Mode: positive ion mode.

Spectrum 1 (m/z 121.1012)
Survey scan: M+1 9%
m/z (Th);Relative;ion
105.0701;1000;C8H9+ loss of CH4
121.1012;615;C9H13+ precursor
93.0702;571;C7H9+ loss of C2H4
91.0546;286;C7H7+ loss of C2H6
79.0548;280;C6H7+ loss of C3H6
95.0495;150;
103.0544;147;
119.0855;125;
53.0394;94;C4H5+ loss of C5H8
93.0371;94;
116.9663;78;
97.0081;54;
106.0733;49;
105.0451;40;
55.0550;38;
65.0393;37;
106.0784;35;
94.0733;34;
71.9409;31;
59.0500;27;
92.0580;21;
Best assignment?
Composition C9H13+; not identified further. Likely class: Benzene and substituted derivatives. Estimated probability 1.00. Eluted at 20.7 min. Collision energy 55.

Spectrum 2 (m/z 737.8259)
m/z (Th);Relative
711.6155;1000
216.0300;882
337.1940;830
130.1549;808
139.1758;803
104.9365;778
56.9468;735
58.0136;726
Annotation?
No annotation. Eluted at 21.1 min. Collision energy 55.

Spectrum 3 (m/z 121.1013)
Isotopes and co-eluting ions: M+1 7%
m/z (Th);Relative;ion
105.0701;1000;C8H9+ loss of CH4
93.0703;548;C7H9+ loss of C2H4
79.0548;494;C6H7+ loss of C3H6
91.0547;454;C7H7+ loss of C2H6
53.0394;261;C4H5+ loss of C5H8
121.1014;230;C9H13+ precursor
103.0546;220;
95.0495;203;
119.0856;131;
71.9410;92;
65.0393;50;C5H5+ loss of C4H8
60.0453;47;
106.0730;42;
93.0371;39;
105.0452;37;
80.0582;34;
81.0449;32;
75.0268;29;
56.0503;29;
92.0579;25;
55.0553;21;
102.8764;21;
What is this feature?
Composition C9H13+; not identified further. Likely class: Benzene and substituted derivatives. Estimated probability 1.00. Eluted at 21.9 min. Collision energy 55.

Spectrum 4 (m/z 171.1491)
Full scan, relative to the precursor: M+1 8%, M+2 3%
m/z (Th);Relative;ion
72.0451;1000;C3H6NO+ loss of C6H13N
55.0551;407;C4H7+
83.0860;166;C6H11+ loss of C3H8N2O
89.0712;138;C3H9N2O+ loss of C6H10
72.9377;102;
55.9353;90;
69.0706;47;C5H9+
90.9482;26;
56.9431;26;
71.9298;23;
97.0080;21;
Identity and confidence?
Likely formula C9H18N2O ([M+H]+, ion C9H19N2O+). Estimated probability 0.96. Eluted at 21.9 min. Collision energy 55.
Candidates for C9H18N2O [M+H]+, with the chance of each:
20% 3-Cyclohexyl-1,1-dimethylurea, CN(C)C(=O)NC1CCCCC1
80% something else

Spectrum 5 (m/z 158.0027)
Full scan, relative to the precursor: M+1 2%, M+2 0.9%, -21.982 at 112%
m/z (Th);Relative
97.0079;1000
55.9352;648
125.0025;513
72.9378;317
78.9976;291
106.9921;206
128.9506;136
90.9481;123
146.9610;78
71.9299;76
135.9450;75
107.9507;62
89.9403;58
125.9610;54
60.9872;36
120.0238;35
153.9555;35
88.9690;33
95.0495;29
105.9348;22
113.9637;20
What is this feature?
Unknown. Eluted at 21.9 min. Collision energy 55.

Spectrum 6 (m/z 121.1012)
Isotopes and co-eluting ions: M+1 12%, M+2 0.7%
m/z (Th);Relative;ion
105.0701;1000;C8H9+ loss of CH4
93.0703;677;C7H9+ loss of C2H4
121.1012;560;C9H13+ precursor
91.0546;435;C7H7+ loss of C2H6
79.0548;348;C6H7+ loss of C3H6
95.0495;225;
103.0545;172;
53.0395;146;C4H5+ loss of C5H8
119.0856;134;
65.0394;60;C5H5+ loss of C4H8
93.0377;58;
106.0732;50;
94.0737;46;
55.0551;45;C4H7+ loss of C5H6
81.0452;39;
75.0268;35;
71.9409;35;
59.0500;33;
105.0448;33;
60.0452;32;
106.0788;30;
Which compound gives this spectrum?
Composition C9H13+; not identified further. Likely class: Benzene and substituted derivatives. Estimated probability 1.00. Eluted at 22.0 min. Collision energy 55.

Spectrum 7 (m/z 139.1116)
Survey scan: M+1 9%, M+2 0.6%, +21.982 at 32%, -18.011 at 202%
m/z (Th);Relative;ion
69.0342;1000;C4H5O+ loss of C5H10
83.0497;665;C5H7O+ loss of C4H8
139.1116;483;C9H15O+ precursor
69.0706;411;C5H9+ loss of C4H6O
57.9356;377;
93.0703;328;C7H9+ loss of C2H6O
116.9721;326;
55.0551;221;C4H7+ loss of C5H8O
97.0651;215;C6H9O+ loss of C3H6
70.9425;213;
88.9528;209;
81.0704;195;C6H9+ loss of C3H6O
121.0285;193;
121.1012;183;C9H13+ loss of H2O
95.0859;181;C7H11+ loss of C2H4O
79.0548;171;C6H7+ loss of C3H8O
111.9684;118;
55.0187;118;C3H3O+ loss of C6H12
106.9631;117;
67.0550;91;C5H7+ loss of C4H8O
129.9787;91;
95.0495;87;C6H7O+ loss of C3H8
57.0707;75;C4H9+ loss of C5H6O
91.0547;73;C7H7+ loss of C2H8O
54.9477;64;
96.0892;64;
105.0701;63;C8H9+ loss of CH6O
82.0738;61;
What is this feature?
Likely formula C9H14O ([M+H]+, ion C9H15O+). Estimated probability 0.92. Eluted at 22.1 min. Collision energy 55.

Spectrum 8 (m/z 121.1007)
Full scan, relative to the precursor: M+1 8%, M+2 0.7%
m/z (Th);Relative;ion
105.0701;1000;C8H9+ loss of CH4
79.0548;502;C6H7+ loss of C3H6
91.0547;478;C7H7+ loss of C2H6
93.0703;448;C7H9+ loss of C2H4
95.0495;322;
103.0545;234;
121.1012;229;C9H13+ precursor
53.0394;225;C4H5+ loss of C5H8
119.0856;125;
97.0079;91;
65.0393;88;C5H5+ loss of C4H8
93.0369;64;
105.0448;59;
106.0728;34;
75.0268;33;
71.9409;30;
106.0787;29;
81.0451;25;
55.0550;23;
104.0576;21;
92.0579;21;
78.9977;20;
Best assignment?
Composition C9H13+; not identified further. Likely class: Benzene and substituted derivatives. Estimated probability 1.00. Eluted at 22.2 min. Collision energy 55.

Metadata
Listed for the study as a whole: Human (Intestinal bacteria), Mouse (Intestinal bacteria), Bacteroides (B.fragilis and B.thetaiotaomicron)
Acquired on: Thermo Q-Exactive HF
Study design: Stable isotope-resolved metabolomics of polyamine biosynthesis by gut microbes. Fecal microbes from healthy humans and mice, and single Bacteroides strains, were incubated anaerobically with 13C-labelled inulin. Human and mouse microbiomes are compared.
Method: Fmoc-derivatization-LC-HRMS
Treatment: 13C-labelled inulin tracer
Material: microbial cells
Time: 24 h
Title: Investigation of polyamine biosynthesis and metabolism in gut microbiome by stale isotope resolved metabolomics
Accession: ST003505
